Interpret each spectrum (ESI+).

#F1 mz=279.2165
- 57.0703:8 C4H9+
- 69.0701:7 C5H9+
- 80.9480:20
- 82.9449:4
- 85.1012:38 C6H13+ (loss of C8H18O5)
- 86.1046:4
- 89.0597:100 C4H9O2+ (loss of C10H22O3)
- 90.0629:5
- 90.9766:4
- 95.0855:5 C7H11+ (loss of C7H20O5)
- 129.1277:4 C8H17O+ (loss of C6H14O4)
- 133.0861:24 C6H13O3+ (loss of C8H18O2)
- 149.0234:5
- 195.1231:11 C8H19O5+ (loss of C6H12)
- 279.2159:5 C14H31O5+ (precursor)
Result: Ion formula C14H31O5+; adduct and structure open. Likely class: Organooxygen compounds. Confidence 1.00. Retention 240 s.

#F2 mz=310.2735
- 55.0547:4 C4H7+
- 58.0656:6 C3H8N+
- 60.0448:52 C2H6NO+
- 69.0701:4 C5H9+
- 81.0699:9 C6H9+
- 83.0492:54 C5H7O+
- 83.0855:6 C6H11+
- 85.0647:5 C5H9O+
- 90.9766:4
- 91.0540:3 C7H7+
- 93.0699:3 C7H9+
- 95.0853:11 C7H11+
- 100.0755:16 C5H10NO+
- 106.9505:3
- 109.1012:6 C8H13+
- 119.0495:3 C8H7O+ (loss of C11H29NO)
- 119.0854:3 C9H11+ (loss of C10H25NO2)
- 121.1014:4 C9H13+ (loss of C10H23NO2)
- 126.0908:3 C7H12NO+ (loss of C12H24O)
- 133.1012:5 C10H13+ (loss of C9H23NO2)
- 153.1062:3
- 156.0114:3
- 187.1229:5
- 195.9773:3
- 210.2217:5 C14H28N+ (loss of C5H8O2)
- 212.2374:4 C14H30N+ (loss of C5H6O2)
- 252.2318:44 C16H30NO+ (loss of C3H6O)
- 253.2351:9
- 254.2476:17 C16H32NO+ (loss of C3H4O)
- 293.2089:3
- 310.2737:100 C19H36NO2+ (precursor)
Result: Ion formula C19H36NO2+; adduct and structure open. Confidence 0.96. Retention 263 s.

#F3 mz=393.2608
- 52.8994:1
- 64.0589:1
- 71.0859:1 C5H11+
- 76.9956:1
- 81.0699:1 C6H9+
- 83.9585:1
- 90.9767:1
- 91.8878:1
- 95.0854:1 C7H11+
- 99.0439:1 C5H7O2+
- 106.1228:1
- 109.1013:1 C8H13+
- 112.8886:1
- 119.0855:1 C9H11+
- 137.0602:1 C8H9O2+
- 149.0233:7
- 150.0268:3
- 151.0491:1
- 179.7951:1
- 186.1554:1
- 188.2315:1
- 195.1230:1 C8H19O5+ (loss of C13H19Na)
- 216.8655:1
- 253.1405:1 C12H22NaO4+ (loss of C9H16O)
- 263.9193:1
- 293.1741:1
- 333.2396:11 C19H34NaO3+ (loss of C2H4O2)
- 334.2427:2
- 375.2796:1
- 393.2608:100 C21H38NaO5+ (precursor)
Result: C21H38NaO5+; most likely C21H38O5 as [M+Na]+. No structure assigned. Confidence 0.93. Retention 269 s.
Candidates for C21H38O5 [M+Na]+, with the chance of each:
- 1,4r-diacetoxy-2r-hydroxy-n-heptadeca-16-ene, C=CCCCCCCCCCCCC(CC(O)COC(C)=O)OC(C)=O, p=0.05
- [(2R,4R)-2-acetyloxy-1-hydroxyheptadec-16-en-4-yl] acetate, C=CCCCCCCCCCCCC(CC(CO)OC(C)=O)OC(C)=O, p=0.03
- other, p=0.92

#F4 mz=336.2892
- 55.0547:3 C4H7+
- 56.0499:2 C3H6N+
- 58.0656:4 C3H8N+
- 60.0448:49 C2H6NO+
- 67.0546:7 C5H7+
- 69.0701:3 C5H9+
- 74.0602:7 C3H8NO+
- 79.0543:3 C6H7+
- 81.0700:12 C6H9+
- 83.0492:50 C5H7O+
- 83.0855:3 C6H11+
- 84.0525:4
- 85.0648:4 C5H9O+
- 93.0699:4 C7H9+
- 95.0855:9 C7H11+
- 97.1011:2 C7H13+
- 100.0757:14 C5H10NO+
- 107.0856:4 C8H11+
- 109.1012:3 C8H13+
- 121.1013:7 C9H13+
- 135.1171:4 C10H15+
- 149.1325:3 C11H17+ (loss of C10H21NO2)
- 236.2374:7 C16H30N+ (loss of C5H8O2)
- 278.2476:21 C18H32NO+ (loss of C3H6O)
- 279.2518:4
- 318.2785:2 C21H36NO+ (loss of H2O)
- 336.2894:100 C21H38NO2+ (precursor)
Result: Ion formula C21H38NO2+; adduct and structure open. Confidence 0.99. Retention 271 s.

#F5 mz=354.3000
- 60.0448:11 C2H6NO+
- 67.0545:8 C5H7+
- 74.0602:6 C3H8NO+
- 81.0700:9 C6H9+
- 83.0492:52 C5H7O+
- 85.0648:4 C5H9O+
- 93.0698:4 C7H9+
- 95.0855:9 C7H11+
- 100.0756:14 C5H10NO+
- 121.1013:7 C9H13+
- 135.1170:6 C10H15+
- 236.2371:14 C16H30N+ (loss of C5H10O3)
- 278.2476:25 C18H32NO+ (loss of C3H8O2)
- 279.2511:5
- 336.2894:100 C21H38NO2+ (loss of H2O)
- 337.2928:26
Result: C21H40NO3+; most likely C21H39NO3 as [M+H]+. No structure assigned. Confidence 0.95. Retention 259 s.

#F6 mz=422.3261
- 60.0448:9 C2H6NO+
- 82.9451:7
- 83.0492:5 C5H7O+
- 86.0600:12 C4H8NO+
- 87.0440:18 C4H7O2+
- 90.9767:9
- 91.8884:6
- 95.0855:5 C7H11+
- 97.0648:4 C6H9O+
- 100.0756:3 C5H10NO+
- 114.0663:9
- 122.0049:3
- 127.9832:3
- 128.0708:40 C6H10NO2+
- 146.0814:72 C6H12NO3+
- 147.0847:7
- 155.0107:4
- 170.8137:3
- 171.1095:3
- 193.1904:4
- 210.8492:3
- 220.2179:3
- 255.1395:3
- 323.2334:3
- 326.1708:4
- 384.1613:4
- 422.3261:100 C25H44NO4+ (precursor)
Result: Ion formula C25H44NO4+; adduct and structure open. Confidence 0.92. Retention 275 s.

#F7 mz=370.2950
- 55.0548:7 C4H7+
- 60.0449:6 C2H6NO+
- 67.0546:14 C5H7+
- 69.0702:10 C5H9+
- 79.0543:6 C6H7+
- 81.0702:21 C6H9+
- 83.0493:7 C5H7O+
- 83.0857:8 C6H11+
- 90.9767:9
- 91.0543:8 C7H7+
- 93.0701:15 C7H9+
- 95.0855:25 C7H11+
- 96.0445:11 C5H6NO+
- 101.0599:7 C5H9O2+
- 105.0700:11 C8H9+
- 107.0857:12 C8H11+
- 109.1015:14 C8H13+
- 119.0857:23 C9H11+
- 121.1015:20 C9H13+
- 122.0969:10 C8H12N+
- 123.1171:7 C9H15+
- 133.1015:27 C10H13+
- 135.1170:9 C10H15+
- 147.1171:10 C11H15+
- 158.9763:9
- 205.1956:11 C15H25+ (loss of C6H15NO4)
- 217.1946:9
- 234.2215:88 C16H28N+ (loss of C5H12O4)
- 235.2255:17
- 252.2320:100 C16H30NO+ (loss of C5H10O3)
- 253.2363:21
- 276.2327:6 C18H30NO+ (loss of C3H10O3)
- 294.2429:35 C18H32NO2+ (loss of C3H8O2)
- 295.2460:7
- 334.2740:6 C21H36NO2+ (loss of 2 H2O)
- 352.2845:35 C21H38NO3+ (loss of H2O)
Result: Ion formula C21H40NO4+; adduct and structure open. Confidence 1.00. Retention 249 s.

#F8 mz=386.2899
- 67.0545:7 C5H7+
- 70.0290:6 C3H4NO+
- 81.0336:10 C5H5O+
- 81.0700:11 C6H9+
- 83.0491:5 C5H7O+
- 85.0285:6 C4H5O2+
- 93.0698:11 C7H9+
- 95.0855:6 C7H11+
- 101.0597:6 C5H9O2+
- 105.0699:100 C8H9+
- 106.0733:5
- 107.0855:4 C8H11+
- 110.0602:8 C6H8NO+
- 119.0493:8 C8H7O+
- 120.0526:4
- 121.0647:10 C8H9O+
- 128.0708:10 C6H10NO2+
- 131.0857:4 C10H11+
- 195.1382:4 C12H19O2+ (loss of C9H21NO3)
- 268.2266:12 C16H30NO2+ (loss of C5H10O3)
- 317.2481:5
Result: Ion formula C21H40NO5+; adduct and structure open. Confidence 1.00. Retention 258 s.
Candidates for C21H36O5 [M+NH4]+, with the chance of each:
- Carboprost, CCCCCC(C)(O)C=CC1C(O)CC(O)C1CC=CCCCC(=O)O, p=0.30
- other, p=0.70

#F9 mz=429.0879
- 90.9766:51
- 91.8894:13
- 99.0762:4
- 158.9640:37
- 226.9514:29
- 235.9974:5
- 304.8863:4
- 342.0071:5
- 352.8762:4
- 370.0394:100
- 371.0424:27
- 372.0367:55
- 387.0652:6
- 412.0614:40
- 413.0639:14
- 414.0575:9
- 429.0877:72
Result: Unassigned. Retention 237 s.

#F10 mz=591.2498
- 79.0543:11 C6H7+
- 91.0541:13 C7H7+
- 107.0492:9 C7H7O+
- 109.0448:26 C7H6F+
- 110.0483:5
- 123.0241:6 C7H4FO+
- 251.1230:4
- 266.0974:9
- 280.0772:4 C17H11FNO2+
- 280.1488:8 C19H19FN+
- 292.0762:19
- 294.1289:23 C19H17FNO+
- 295.1323:6
- 296.1448:17 C19H19FNO+
- 306.1282:7
- 308.1442:100
- 309.1476:23
- 402.1859:6 C26H25FNO2+ (loss of C7H11NO5)
- 422.1392:9 C24H21FNO5+ (loss of C9H15NO2)
- 436.1907:9 C29H26NO3+ (loss of C4H10FNO4)
- 438.2071:50
- 439.2098:11
Result: C33H36FN2O7+; most likely C33H35FN2O7 as [M+H]+. No structure assigned. Confidence 0.95. Retention 258 s.

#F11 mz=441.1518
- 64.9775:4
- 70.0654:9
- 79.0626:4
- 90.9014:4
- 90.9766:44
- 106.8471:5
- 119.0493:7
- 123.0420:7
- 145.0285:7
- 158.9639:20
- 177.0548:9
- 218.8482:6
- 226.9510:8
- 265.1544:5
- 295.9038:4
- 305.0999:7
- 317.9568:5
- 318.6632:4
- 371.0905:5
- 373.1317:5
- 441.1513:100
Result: No confident match or formula. Retention 241 s.

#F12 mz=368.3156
- 60.0447:7 C2H6NO+
- 67.0545:20 C5H7+
- 74.0603:10 C3H8NO+
- 79.0543:4 C6H7+
- 81.0698:14 C6H9+
- 83.0492:91 C5H7O+
- 85.0648:18 C5H9O+
- 91.8888:5
- 95.0854:16 C7H11+
- 100.0757:11 C5H10NO+
- 107.0857:5 C8H11+
- 109.1012:5 C8H13+
- 118.0502:5 C4H8NO3+
- 119.0494:5 C8H7O+
- 121.1012:8 C9H13+
- 123.1170:4 C9H15+
- 135.1170:13 C10H15+
- 137.1326:4 C10H17+
- 236.2370:39 C16H30N+ (loss of C6H12O3)
- 237.2405:7
- 250.2523:4 C17H32N+ (loss of C5H10O3)
- 278.2481:21 C18H32NO+ (loss of C4H10O2)
- 279.2509:5
- 318.2791:27 C21H36NO+ (loss of CH6O2)
- 319.2819:5
- 336.2895:100 C21H38NO2+ (loss of CH4O)
- 337.2932:22
- 350.3059:15 C22H40NO2+ (loss of H2O)
- 352.3210:11
Result: C22H42NO3+; most likely C22H41NO3 as [M+H]+. No structure assigned. Confidence 0.94. Retention 274 s.

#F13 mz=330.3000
- 83.0492:36 C5H7O+
- 100.0756:9 C5H10NO+
- 212.2373:21 C14H30N+ (loss of C5H10O3)
- 254.2476:44 C16H32NO+ (loss of C3H8O2)
- 255.2509:9
- 312.2894:100 C19H38NO2+ (loss of H2O)
- 313.2928:25
Result: C19H40NO3+; most likely C19H39NO3 as [M+H]+. No structure assigned. Confidence 0.95. Retention 262 s.

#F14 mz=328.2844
- 60.0448:5 C2H6NO+
- 67.0545:5 C5H7+
- 69.0701:6 C5H9+
- 81.0700:10 C6H9+
- 83.0492:65 C5H7O+
- 84.0808:28 C5H10N+
- 85.0649:5 C5H9O+
- 90.9766:5
- 95.0854:10 C7H11+
- 100.0758:15 C5H10NO+
- 109.1012:6 C8H13+
- 115.0391:7 C5H7O3+
- 121.1013:5 C9H13+
- 123.1170:6 C9H15+
- 210.2219:22 C14H28N+ (loss of C5H10O3)
- 228.2325:5 C14H30NO+ (loss of C5H8O2)
- 252.2321:59 C16H30NO+ (loss of C3H8O2)
- 253.2350:13
- 310.2739:100 C19H36NO2+ (loss of H2O)
- 311.2773:25
- 328.2855:5 C19H38NO3+ (precursor)
Result: Ion formula C19H38NO3+; adduct and structure open. Confidence 0.94. Retention 248 s.

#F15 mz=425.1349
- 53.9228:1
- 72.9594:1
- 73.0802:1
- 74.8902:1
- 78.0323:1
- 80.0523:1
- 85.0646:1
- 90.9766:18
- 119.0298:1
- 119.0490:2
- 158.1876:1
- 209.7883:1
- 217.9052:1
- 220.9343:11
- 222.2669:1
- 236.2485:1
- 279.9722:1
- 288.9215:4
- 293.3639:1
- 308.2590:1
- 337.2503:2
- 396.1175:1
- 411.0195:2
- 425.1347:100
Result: Unassigned. Retention 266 s.

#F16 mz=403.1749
- 69.0337:13 C4H5O+
- 105.0699:23 C8H9+
- 119.0492:100 C8H7O+
- 120.0525:10
- 121.0648:9 C8H9O+
- 129.0547:8 C6H9O3+
- 137.0599:5 C8H9O2+
- 147.0653:8 C6H11O4+
- 265.1066:7 C14H17O5+ (loss of C8H10O2)
Result: C22H27O7+; most likely C22H26O7 as [M+H]+. No structure assigned. Confidence 0.96. Retention 262 s.
Candidates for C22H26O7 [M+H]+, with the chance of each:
- Cc1ccc(C2OC3COC(c4ccc(CO)cc4)OC3C(C(O)CO)O2)cc1 (in silico), p=0.06
- Cc1ccc(C2OCC3OC(c4ccc(CO)cc4)OC(C(O)CO)C3O2)cc1 (in silico), p=0.04
- Cc1ccc(C(=O)OCC(O)C(O)C(O)C2COC(c3ccc(C)cc3)O2)cc1 (in silico), p=0.04
- other, p=0.86

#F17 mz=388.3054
- 67.0545:38 C5H7+
- 69.0702:8 C5H9+
- 71.0858:12 C5H11+
- 77.9846:8
- 79.0543:16 C6H7+
- 81.0336:53 C5H5O+
- 81.0700:31 C6H9+
- 83.0492:13 C5H7O+
- 83.0856:9 C6H11+
- 91.0541:11 C7H7+
- 93.0699:19 C7H9+
- 95.0490:12 C6H7O+
- 95.0855:19 C7H11+
- 97.0648:10 C6H9O+
- 105.0699:100 C8H9+
- 106.0732:34
- 107.0857:22 C8H11+
- 109.1012:19 C8H13+
- 111.0804:11 C7H11O+
- 115.0865:10
- 119.0491:30 C8H7O+
- 119.0860:11 C9H11+
- 121.0650:35 C8H9O+
- 121.1013:19 C9H13+
- 123.1170:10 C9H15+
- 131.0857:7 C10H11+
- 133.1013:24 C10H13+
- 135.0807:15 C9H11O+
- 135.1170:13 C10H15+
- 145.1016:13 C11H13+
- 147.1168:13 C11H15+
- 157.1009:8 C12H13+
- 159.1166:14 C12H15+
- 177.1275:15 C12H17O+
- 195.1383:91 C12H19O2+ (loss of C9H23NO3)
- 329.2092:12
Result: C21H42NO5+; most likely C21H38O5 as [M+NH4]+. No structure assigned. Likely class: Fatty Acyls. Confidence 0.90. Retention 274 s.

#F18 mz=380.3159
- 58.0655:12 C3H8N+
- 67.0546:13 C5H7+
- 81.0700:27 C6H9+
- 86.0601:34 C4H8NO+
- 87.9861:5
- 88.0757:13 C4H10NO+
- 89.0597:8
- 90.9765:10
- 95.0854:14 C7H11+
- 104.0706:93 C4H10NO2+
- 107.9666:14
- 109.1012:11 C8H13+
- 114.0664:7
- 121.1012:17 C9H13+
- 135.1169:7 C10H15+
- 160.9729:9
- 173.0962:8 C12H13O+
- 262.2525:83 C18H32N+ (loss of C5H10O3)
- 263.2564:14
- 264.2682:19 C18H34N+ (loss of C5H8O3)
- 274.3116:7
- 305.3524:7
- 309.1026:6
- 337.1353:6
- 353.0724:6
- 362.3055:7 C23H40NO2+ (loss of H2O)
- 364.3209:43
- 380.3156:100 C23H42NO3+ (precursor)
Result: C23H42NO3+; most likely C23H41NO3 as [M+H]+. No structure assigned. Confidence 0.73. Retention 270 s.

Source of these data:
Species: Homo sapiens
Instrument: Q Exactive
Material: stool
Method: positive mode, Q Exactive
Clinical group: schizophrenia
Data set: Schizophrenia and aging study
Repository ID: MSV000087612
